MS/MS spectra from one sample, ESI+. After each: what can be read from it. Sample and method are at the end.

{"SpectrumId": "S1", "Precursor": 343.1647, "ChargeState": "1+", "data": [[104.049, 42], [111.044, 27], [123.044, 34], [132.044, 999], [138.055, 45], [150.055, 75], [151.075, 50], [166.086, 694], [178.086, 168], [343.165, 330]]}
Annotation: Likely formula C19H22N2O4 ([M+H]+, ion C19H23N2O4+). tR 2.3 min.
Possible structures for C19H22N2O4 [M+H]+ (probability): CCOc1cccc(C=NCN=Cc2cccc(OCC)c2O)c1O (in silico), p=0.11; CCOc1cc(C=NCN=Cc2ccc(O)c(OCC)c2)ccc1O (in silico), p=0.08; other, p=0.81
Assigned peaks: m/z 343.165 C19H23N2O4+ precursor; m/z 178.086 C10H12NO2+; m/z 166.086 C9H12NO2+; m/z 151.075 C9H11O2+; m/z 150.055 C8H8NO2+; m/z 138.055 C7H8NO2+; m/z 132.044 C8H6NO+; m/z 104.049 C7H6N+

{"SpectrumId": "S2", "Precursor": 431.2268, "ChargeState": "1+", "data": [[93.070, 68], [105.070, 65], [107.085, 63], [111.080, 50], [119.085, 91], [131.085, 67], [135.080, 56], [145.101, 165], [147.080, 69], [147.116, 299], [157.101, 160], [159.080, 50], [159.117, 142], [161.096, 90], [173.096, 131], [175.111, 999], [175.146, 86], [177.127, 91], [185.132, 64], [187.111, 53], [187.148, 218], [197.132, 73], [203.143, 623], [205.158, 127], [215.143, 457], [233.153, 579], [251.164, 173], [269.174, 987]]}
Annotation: Likely formula C21H34O9 ([M+H]+, ion C21H35O9+). Class: Prenol lipids. tR 2.1 min.
Assigned peaks: m/z 269.174 C15H25O4+; m/z 251.164 C15H23O3+; m/z 233.153 C15H21O2+; m/z 215.143 C15H19O+; m/z 205.158 C14H21O+; m/z 203.143 C14H19O+; m/z 197.132 C15H17+; m/z 187.148 C14H19+; m/z 187.111 C13H15O+; m/z 185.132 C14H17+; m/z 177.127 C12H17O+; m/z 175.111 C12H15O+; m/z 173.096 C12H13O+; m/z 161.096 C11H13O+; m/z 159.117 C12H15+; m/z 159.080 C11H11O+; m/z 157.101 C12H13+; m/z 147.116 C11H15+; m/z 147.080 C10H11O+; m/z 145.101 C11H13+; m/z 135.080 C9H11O+; m/z 131.085 C10H11+; m/z 119.085 C9H11+; m/z 111.080 C7H11O+; m/z 107.085 C8H11+; m/z 105.070 C8H9+; m/z 93.070 C7H9+

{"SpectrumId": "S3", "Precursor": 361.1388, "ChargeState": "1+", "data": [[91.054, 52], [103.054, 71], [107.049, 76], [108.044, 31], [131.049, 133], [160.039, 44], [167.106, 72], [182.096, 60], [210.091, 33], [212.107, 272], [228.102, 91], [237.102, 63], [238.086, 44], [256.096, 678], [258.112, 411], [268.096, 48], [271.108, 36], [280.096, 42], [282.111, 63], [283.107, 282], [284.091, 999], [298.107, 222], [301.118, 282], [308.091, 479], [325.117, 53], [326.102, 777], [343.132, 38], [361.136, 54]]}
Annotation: Level 4: C18H20N2O6 | [M+H]+. tR 2.3 min.
Assigned peaks: m/z 361.136 C18H21N2O6+ precursor; m/z 326.102 C18H16NO5+ loss of H2O + NH3; m/z 325.117 C18H17N2O4+ loss of 2 H2O; m/z 308.091 C18H14NO4+ loss of 2 H2O + NH3; m/z 301.118 C16H17N2O4+ loss of C2H4O2; m/z 298.107 C17H16NO4+ loss of CH5NO2; m/z 284.091 C16H14NO4+ loss of C2H7NO2; m/z 283.107 C16H15N2O3+ loss of C2H6O3; m/z 282.111 C17H16NO3+ loss of CH5NO3; m/z 280.096 C17H14NO3+ loss of CH7NO3; m/z 268.096 C16H14NO3+ loss of C2H7NO3; m/z 258.112 C15H16NO3+; m/z 256.096 C15H14NO3+; m/z 238.086 C15H12NO2+; m/z 237.102 C15H13N2O+; m/z 228.102 C14H14NO2+; m/z 212.107 C14H14NO+; m/z 182.096 C13H12N+; m/z 167.106 C10H15O2+; m/z 160.039 C9H6NO2+; m/z 131.049 C9H7O+; m/z 107.049 C7H7O+; m/z 103.054 C8H7+; m/z 91.054 C7H7+

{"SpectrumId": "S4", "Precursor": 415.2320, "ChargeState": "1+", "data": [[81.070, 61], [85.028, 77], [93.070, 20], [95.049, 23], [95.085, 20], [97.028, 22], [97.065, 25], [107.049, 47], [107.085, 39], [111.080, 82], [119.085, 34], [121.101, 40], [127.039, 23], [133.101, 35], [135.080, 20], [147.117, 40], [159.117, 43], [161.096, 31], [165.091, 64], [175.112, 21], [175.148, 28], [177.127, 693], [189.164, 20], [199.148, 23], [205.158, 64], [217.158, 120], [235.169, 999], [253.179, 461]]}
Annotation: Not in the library, but it fragments like 3,5,5-Trimethyl-4-[3-(beta-D-glucopyranosyloxy)butyl]-2-cyclohexene-1-one (CC1=CC(=O)CC(C)(C)C1CCC(C)OC1OC(CO)C(O)C(O)C1O) offset by +42.0106 = +C2H2O. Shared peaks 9, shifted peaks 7. So [M+H]+ of C21H34O8. Treat the relationship as a lead only. tR 2.4 min.
Assigned peaks: m/z 253.179 C15H25O3+; m/z 235.169 C15H23O2+; m/z 217.158 C15H21O+; m/z 177.127 C12H17O+; m/z 175.148 C13H19+; m/z 175.112 C12H15O+; m/z 165.091 C10H13O2+; m/z 161.096 C11H13O+; m/z 133.101 C10H13+; m/z 127.039 C6H7O3+; m/z 121.101 C9H13+; m/z 119.085 C9H11+; m/z 111.080 C7H11O+; m/z 107.085 C8H11+; m/z 95.085 C7H11+; m/z 85.028 C4H5O2+; m/z 81.070 C6H9+

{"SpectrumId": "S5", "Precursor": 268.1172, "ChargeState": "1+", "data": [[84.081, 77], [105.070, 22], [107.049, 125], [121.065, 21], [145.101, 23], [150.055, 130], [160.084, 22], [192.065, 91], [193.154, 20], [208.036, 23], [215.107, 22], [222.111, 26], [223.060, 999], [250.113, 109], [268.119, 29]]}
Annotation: C13H18NO5+ fits the precursor and fragments; [M+H]+ of C13H17NO5. Structure not assigned. tR 2.3 min.
Assigned peaks: m/z 268.119 C13H18NO5+ precursor; m/z 223.060 C11H11O5+ loss of C2H7N; m/z 192.065 C10H10NO3+ loss of C3H8O2; m/z 150.055 C8H8NO2+; m/z 107.049 C7H7O+; m/z 84.081 C5H10N+

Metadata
Acquired on: Q Exactive
Sample metadata: method: C18 reverse phase, ESI positive, Q Exactive; material: tobacco stain extract; run type: standard; extract: methanol-water (1:1)
Project: phase2 1000 teeth
Keywords: Teeth, Stains
